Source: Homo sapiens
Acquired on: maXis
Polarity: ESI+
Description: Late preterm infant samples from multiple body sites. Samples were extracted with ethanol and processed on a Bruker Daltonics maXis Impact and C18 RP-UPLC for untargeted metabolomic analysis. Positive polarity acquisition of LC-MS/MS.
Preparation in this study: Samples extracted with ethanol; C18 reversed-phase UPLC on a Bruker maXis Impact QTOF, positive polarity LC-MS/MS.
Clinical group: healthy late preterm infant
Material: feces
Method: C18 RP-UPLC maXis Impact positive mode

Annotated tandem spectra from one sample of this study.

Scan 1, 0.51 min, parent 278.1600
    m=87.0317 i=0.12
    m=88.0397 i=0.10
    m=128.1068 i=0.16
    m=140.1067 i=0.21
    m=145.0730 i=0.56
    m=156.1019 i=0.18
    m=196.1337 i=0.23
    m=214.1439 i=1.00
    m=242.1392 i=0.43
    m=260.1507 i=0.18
Ion C12H24NO6+, likely [M+H]+ of C12H23NO6; structure open.
Fragment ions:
  260.1507 C12H22NO5+
  242.1392 C12H20NO4+
  214.1439 C11H20NO3+
  196.1337 C11H18NO2+
  156.1019 C8H14NO2+
  140.1067 C8H14NO+
  128.1068 C7H14NO+
  88.0397 C3H6NO2+

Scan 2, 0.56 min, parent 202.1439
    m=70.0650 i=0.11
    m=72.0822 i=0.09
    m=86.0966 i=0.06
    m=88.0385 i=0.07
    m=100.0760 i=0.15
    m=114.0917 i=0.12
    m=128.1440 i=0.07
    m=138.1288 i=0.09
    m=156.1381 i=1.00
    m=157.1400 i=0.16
Ion C10H20NO3+, likely [M+H]+ of C10H19NO3; structure open.
Structure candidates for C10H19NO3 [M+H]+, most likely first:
  CC(=O)C(C)NC(CC(C)C)C(=O)O (in silico), p=8%
  CCC(C)C(NC(C)C(C)=O)C(=O)O (in silico), p=7%
  something else, p=85%
Fragment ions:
  156.1381 C9H18NO+
  138.1288 C9H16N+
  128.1440 C8H18N+
  114.0917 C6H12NO+
  100.0760 C5H10NO+
  88.0385 C3H6NO2+
  86.0966 C5H12N+
  72.0822 C4H10N+
  70.0650 C4H8N+

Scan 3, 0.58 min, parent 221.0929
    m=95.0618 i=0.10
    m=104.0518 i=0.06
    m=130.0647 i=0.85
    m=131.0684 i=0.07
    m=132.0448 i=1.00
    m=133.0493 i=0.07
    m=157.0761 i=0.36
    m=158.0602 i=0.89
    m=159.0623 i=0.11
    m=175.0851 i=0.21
Ion C11H13N2O3+, likely [M+H]+ of C11H12N2O3; structure open. Class: Indoles and derivatives.
Structure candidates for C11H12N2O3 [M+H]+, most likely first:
  Oxindolylalanine, NC(CC1C(=O)Nc2ccccc21)C(=O)O, p=39%
  2-amino-3-(3-hydroxyindol-3-yl)propanoic acid, NC(CC1(O)C=Nc2ccccc21)C(=O)O, p=5%
  2-(3-amino-2-oxo-3,4-dihydro-1H-quinolin-4-yl)acetic acid, NC1C(=O)Nc2ccccc2C1CC(=O)O, p=4%
  NC1CC2(O)C(O)c3ccccc3N2C1=O (in silico), p=3%
  something else, p=49%
Fragment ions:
  158.0602 C10H8NO+
  157.0761 C10H9N2+
  132.0448 C8H6NO+
  130.0647 C9H8N+
  104.0518 C7H6N+
  95.0618 C5H7N2+

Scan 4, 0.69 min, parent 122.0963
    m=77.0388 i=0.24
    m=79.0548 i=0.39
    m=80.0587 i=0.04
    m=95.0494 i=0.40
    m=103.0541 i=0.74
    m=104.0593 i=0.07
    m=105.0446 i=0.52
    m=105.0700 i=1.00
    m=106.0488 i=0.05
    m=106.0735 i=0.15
Not annotated.

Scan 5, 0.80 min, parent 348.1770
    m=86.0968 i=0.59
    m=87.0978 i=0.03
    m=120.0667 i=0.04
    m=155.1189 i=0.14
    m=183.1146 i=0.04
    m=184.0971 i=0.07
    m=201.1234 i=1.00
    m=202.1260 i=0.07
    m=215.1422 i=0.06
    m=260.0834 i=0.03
Ion C14H26N3O7+, likely [M+H]+ of C14H25N3O7; structure open.
Structure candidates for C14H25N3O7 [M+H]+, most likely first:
  Asp-Leu-Thr, CC(C)CC(NC(=O)C(N)CC(=O)O)C(=O)NC(C(=O)O)C(C)O, p=20%
  Asp-Ile-Thr, CCC(C)C(NC(=O)C(N)CC(=O)O)C(=O)NC(C(=O)O)C(C)O, p=13%
  something else, p=67%
Fragment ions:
  201.1234 C9H17N2O3+
  184.0971 C9H14NO3+
  183.1146 C9H15N2O2+
  155.1189 C8H15N2O+
  120.0667 C4H10NO3+
  86.0968 C5H12N+

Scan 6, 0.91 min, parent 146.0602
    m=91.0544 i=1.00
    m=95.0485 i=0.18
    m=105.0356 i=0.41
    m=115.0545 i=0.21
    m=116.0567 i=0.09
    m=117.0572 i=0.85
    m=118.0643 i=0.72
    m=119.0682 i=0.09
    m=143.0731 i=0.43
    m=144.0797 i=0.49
The ion is C9H8NO+. May be an in-source fragment.
Fragment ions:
  118.0643 C8H8N+
  105.0356 C7H5O+
  91.0544 C7H7+

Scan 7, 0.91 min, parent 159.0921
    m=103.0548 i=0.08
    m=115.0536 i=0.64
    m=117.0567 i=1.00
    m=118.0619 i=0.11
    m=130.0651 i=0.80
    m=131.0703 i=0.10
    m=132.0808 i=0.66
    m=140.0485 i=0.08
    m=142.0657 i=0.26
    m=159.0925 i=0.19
Ion C10H11N2+, likely [M+H]+ of C10H10N2; structure open.
Structure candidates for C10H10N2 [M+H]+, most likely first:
  1,2,3,4-tetrahydropyrrolo[2,3-b]indole, c1ccc2c3c([nH]c2c1)NCC3, p=39%
  3-(aziridin-2-yl)-1H-indole, c1ccc2c(C3CN3)c[nH]c2c1, p=10%
  2-(1H-indol-3-yl)ethanimine, N=CCc1c[nH]c2ccccc12, p=6%
  something else, p=45%
Fragment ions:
  159.0925 precursor
  142.0657 C10H8N+
  132.0808 C9H10N+
  130.0651 C9H8N+
  115.0536 C9H7+
  103.0548 C8H7+

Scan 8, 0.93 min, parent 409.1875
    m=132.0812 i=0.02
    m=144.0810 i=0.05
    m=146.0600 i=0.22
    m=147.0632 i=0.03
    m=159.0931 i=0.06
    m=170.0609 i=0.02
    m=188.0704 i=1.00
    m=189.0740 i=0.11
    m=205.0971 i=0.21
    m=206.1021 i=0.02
The ion is C22H25N4O4+. Class: Indoles and derivatives.
Structure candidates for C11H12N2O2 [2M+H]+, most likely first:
  Tryptophan, NC(Cc1c[nH]c2ccccc12)C(=O)O, p=30%
  something else, p=70%
Fragment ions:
  205.0971 C11H13N2O2+
  188.0704 C11H10NO2+
  159.0931 C10H11N2+
  146.0600 C9H8NO+
  144.0810 C10H10N+

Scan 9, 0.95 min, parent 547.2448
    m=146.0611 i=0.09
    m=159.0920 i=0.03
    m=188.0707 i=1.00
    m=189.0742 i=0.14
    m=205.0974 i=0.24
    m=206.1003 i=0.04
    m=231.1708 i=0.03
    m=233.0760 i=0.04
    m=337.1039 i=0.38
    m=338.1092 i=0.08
Level 4: C32H32F2N2O4 | [M+H]+.

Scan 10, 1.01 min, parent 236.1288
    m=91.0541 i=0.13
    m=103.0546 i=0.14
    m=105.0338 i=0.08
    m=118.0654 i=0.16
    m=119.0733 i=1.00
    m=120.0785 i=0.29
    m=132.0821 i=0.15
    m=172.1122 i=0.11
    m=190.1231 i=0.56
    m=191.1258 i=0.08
Ion C13H18NO3+, likely [M+H]+ of C13H17NO3; structure open. Class: Carboxylic acids and derivatives.
Structure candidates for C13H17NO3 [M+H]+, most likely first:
  CC(=O)C(C)NC(Cc1ccccc1)C(=O)O (in silico), p=19%
  something else, p=81%
Fragment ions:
  190.1231 C12H16NO+
  172.1122 C12H14N+
  132.0821 C9H10N+
  118.0654 C8H8N+
  105.0338 C7H5O+
  103.0546 C8H7+
  91.0541 C7H7+

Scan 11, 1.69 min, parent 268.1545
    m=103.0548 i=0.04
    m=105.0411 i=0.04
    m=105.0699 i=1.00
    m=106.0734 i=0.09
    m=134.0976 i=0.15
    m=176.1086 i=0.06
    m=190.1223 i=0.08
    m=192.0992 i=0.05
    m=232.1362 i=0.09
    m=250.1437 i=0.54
Ion C14H22NO4+, likely [M+H]+ of C14H21NO4; structure open.
Structure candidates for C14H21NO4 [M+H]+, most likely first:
  CC1OC(O)C(NCCc2ccccc2)C(O)C1O (in silico), p=11%
  2-methyl-6-(2-phenylethylamino)oxane-3,4,5-triol, CC1OC(NCCc2ccccc2)C(O)C(O)C1O, p=5%
  something else, p=84%
Fragment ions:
  250.1437 C14H20NO3+
  232.1362 C14H18NO2+
  190.1223 C12H16NO+
  176.1086 C11H14NO+
  134.0976 C9H12N+
  105.0699 C8H9+
  103.0548 C8H7+

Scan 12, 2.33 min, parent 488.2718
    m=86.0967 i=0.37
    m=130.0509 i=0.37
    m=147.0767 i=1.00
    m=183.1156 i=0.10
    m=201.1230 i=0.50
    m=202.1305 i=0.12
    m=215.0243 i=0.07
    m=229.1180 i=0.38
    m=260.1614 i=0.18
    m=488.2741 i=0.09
Ion C21H38N5O8+, likely [M+H]+ of C21H37N5O8; structure open. Class: Polypeptides.
Fragment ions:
  488.2741 precursor
  260.1614 C11H22N3O4+
  202.1305 C7H16N5O2+
  147.0767 C5H11N2O3+
  130.0509 C5H8NO3+
  86.0967 C5H12N+

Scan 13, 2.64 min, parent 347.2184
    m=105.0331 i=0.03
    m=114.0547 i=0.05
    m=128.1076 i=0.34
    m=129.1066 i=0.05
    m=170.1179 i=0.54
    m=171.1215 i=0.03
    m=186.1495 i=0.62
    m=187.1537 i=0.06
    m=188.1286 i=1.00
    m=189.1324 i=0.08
Ion C16H31N2O6+, likely [M+H]+ of C16H30N2O6; structure open.
Fragment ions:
  188.1286 C9H18NO3+
  186.1495 C10H20NO2+
  170.1179 C9H16NO2+
  128.1076 C7H14NO+
  114.0547 C5H8NO2+

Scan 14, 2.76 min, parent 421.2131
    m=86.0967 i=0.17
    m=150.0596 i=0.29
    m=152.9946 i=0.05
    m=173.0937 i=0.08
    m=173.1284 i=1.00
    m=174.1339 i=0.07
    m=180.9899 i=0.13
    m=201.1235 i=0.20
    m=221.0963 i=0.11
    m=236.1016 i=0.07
Ion C17H33N4O6S+, likely [M+H]+ of C17H32N4O6S; structure open. Class: Polypeptides.
Fragment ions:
  201.1235 C9H17N2O3+
  173.1284 C8H17N2O2+
  173.0937 C7H13N2O3+
  150.0596 C5H12NO2S+
  86.0967 C5H12N+

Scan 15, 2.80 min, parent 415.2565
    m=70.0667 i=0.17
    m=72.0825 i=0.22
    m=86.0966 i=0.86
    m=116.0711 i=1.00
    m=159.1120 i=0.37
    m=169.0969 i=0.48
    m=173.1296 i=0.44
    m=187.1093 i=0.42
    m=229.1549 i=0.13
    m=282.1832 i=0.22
Ion C19H35N4O6+, likely [M+H]+ of C19H34N4O6; structure open.
Structure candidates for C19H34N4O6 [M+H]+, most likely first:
  CC(C)CC(NC(=O)C(CO)NC(=O)C(N)C(C)C)C(=O)N1CCCC1C(=O)O (in silico), p=5%
  CCC(C)C(NC(=O)C(CO)NC(=O)C(N)C(C)C)C(=O)N1CCCC1C(=O)O (in silico), p=5%
  something else, p=90%
Fragment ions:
  282.1832 C14H24N3O3+
  229.1549 C11H21N2O3+
  187.1093 C8H15N2O3+
  173.1296 C8H17N2O2+
  169.0969 C8H13N2O2+
  159.1120 C7H15N2O2+
  116.0711 C5H10NO2+
  86.0966 C5H12N+
  72.0825 C4H10N+
  70.0667 C4H8N+

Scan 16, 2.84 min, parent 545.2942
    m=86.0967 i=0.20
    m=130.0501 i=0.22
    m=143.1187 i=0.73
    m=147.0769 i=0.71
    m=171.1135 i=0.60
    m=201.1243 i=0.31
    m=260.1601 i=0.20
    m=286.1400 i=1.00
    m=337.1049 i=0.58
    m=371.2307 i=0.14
Ion C23H41N6O9+, likely [M+H]+ of C23H40N6O9; structure open.
Fragment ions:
  260.1601 C11H22N3O4+
  201.1243 C9H17N2O3+
  171.1135 C8H15N2O2+
  147.0769 C5H11N2O3+
  143.1187 C7H15N2O+
  130.0501 C5H8NO3+
  86.0967 C5H12N+

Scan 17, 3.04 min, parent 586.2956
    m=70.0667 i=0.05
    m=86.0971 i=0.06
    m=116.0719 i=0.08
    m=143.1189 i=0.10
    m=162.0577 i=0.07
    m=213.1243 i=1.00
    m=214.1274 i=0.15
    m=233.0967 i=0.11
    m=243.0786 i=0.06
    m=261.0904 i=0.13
Ion C26H44N5O8S+, likely [M+H]+ of C26H43N5O8S; structure open. Class: Polypeptides.
Fragment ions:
  213.1243 C10H17N2O3+
  143.1189 C7H15N2O+
  116.0719 C5H10NO2+
  86.0971 C5H12N+
  70.0667 C4H8N+

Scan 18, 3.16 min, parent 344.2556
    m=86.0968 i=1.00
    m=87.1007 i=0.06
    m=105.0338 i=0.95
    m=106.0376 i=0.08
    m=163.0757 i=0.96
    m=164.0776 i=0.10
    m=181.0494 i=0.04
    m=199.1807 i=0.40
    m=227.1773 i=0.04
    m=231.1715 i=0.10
Ion C17H34N3O4+, likely [M+H]+ of C17H33N3O4; structure open.
Structure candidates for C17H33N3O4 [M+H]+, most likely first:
  Leu-Leu-Val, CC(C)CC(N)C(=O)NC(CC(C)C)C(=O)NC(C(=O)O)C(C)C, p=6%
  Ile-Leu-Val, CCC(C)C(N)C(=O)NC(CC(C)C)C(=O)NC(C(=O)O)C(C)C, p=3%
  Leu-Ile-Val, CCC(C)C(NC(=O)C(N)CC(C)C)C(=O)NC(C(=O)O)C(C)C, p=3%
  something else, p=88%
Fragment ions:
  231.1715 C11H23N2O3+
  227.1773 C12H23N2O2+
  199.1807 C11H23N2O+
  181.0494 C9H9O4+
  163.0757 C10H11O2+
  105.0338 C7H5O+
  86.0968 C5H12N+

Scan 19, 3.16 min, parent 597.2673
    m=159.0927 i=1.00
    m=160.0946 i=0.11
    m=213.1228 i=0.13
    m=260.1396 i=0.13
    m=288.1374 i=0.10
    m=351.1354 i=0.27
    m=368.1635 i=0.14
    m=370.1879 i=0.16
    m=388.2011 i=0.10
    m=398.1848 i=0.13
Ion C29H37N6O8+, likely [M+H]+ of C29H36N6O8; structure open. Class: Polypeptides.
Structure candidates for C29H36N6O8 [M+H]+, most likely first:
  CC(N)C(=O)NCC(=O)NC(C(=O)NC(Cc1c[nH]c2ccccc12)C(=O)NC(Cc1ccc(O)cc1)C(=O)O)C(C)O (in silico), p=12%
  something else, p=88%
Fragment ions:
  159.0927 C10H11N2+

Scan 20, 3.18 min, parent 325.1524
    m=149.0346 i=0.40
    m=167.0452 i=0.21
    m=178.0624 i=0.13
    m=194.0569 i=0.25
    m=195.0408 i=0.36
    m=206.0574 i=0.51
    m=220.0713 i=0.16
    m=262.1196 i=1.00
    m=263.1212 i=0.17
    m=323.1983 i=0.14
The ion is C14H21N4O5+.
Fragment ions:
  262.1196 C13H16N3O3+
  220.0713 C10H10N3O3+
  206.0574 C9H8N3O3+
  195.0408 C8H7N2O4+
  194.0569 C8H8N3O3+
  178.0624 C8H8N3O2+
  167.0452 C7H7N2O3+
  149.0346 C7H5N2O2+
